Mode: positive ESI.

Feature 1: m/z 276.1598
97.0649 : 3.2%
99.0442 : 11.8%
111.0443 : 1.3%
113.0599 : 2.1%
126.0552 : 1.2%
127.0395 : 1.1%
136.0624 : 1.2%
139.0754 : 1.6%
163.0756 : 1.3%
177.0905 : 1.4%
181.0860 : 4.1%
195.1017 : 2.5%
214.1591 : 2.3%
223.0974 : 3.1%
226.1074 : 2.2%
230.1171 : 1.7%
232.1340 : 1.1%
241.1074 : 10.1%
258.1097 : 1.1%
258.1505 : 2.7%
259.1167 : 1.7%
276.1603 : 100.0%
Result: Composition C16H22NO3+; not identified further. tR 117 s.
Candidates for C16H21NO3 [M+H]+, with the chance of each: O=C1CC2=C(CCCN3CCC4=CCC(O)CC423)CO1 (5%); Annotinine, CC1CC23C4CCCN2CC2OC2C13C1CC4OC1=O (3%); Annotine, CC12CC34C5CCCN3CC=CC4(O)C1CC5OC2=O (3%); not listed (89%)
Assigned peaks: 276.1603: C16H22NO3+ precursor; 232.1340: C14H18NO2+ (loss of C2H4O); 230.1171: C14H16NO2+ (loss of C2H6O); 214.1591: C15H20N+ (loss of CH2O3); 195.1017: C11H15O3+ (loss of C5H7N); 181.0860: C10H13O3+ (loss of C6H9N); 177.0905: C11H13O2+ (loss of C5H9NO); 163.0756: C10H11O2+; 139.0754: C8H11O2+; 127.0395: C6H7O3+; 126.0552: C6H8NO2+; 113.0599: C6H9O2+; 111.0443: C6H7O2+; 99.0442: C5H7O2+; 97.0649: C6H9O+

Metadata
MS platform: Q Exactive
Study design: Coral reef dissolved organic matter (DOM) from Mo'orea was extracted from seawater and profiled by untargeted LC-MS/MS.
Method: Q Exactive LC-MS/MS, PPL extract
Run type: standard
Project: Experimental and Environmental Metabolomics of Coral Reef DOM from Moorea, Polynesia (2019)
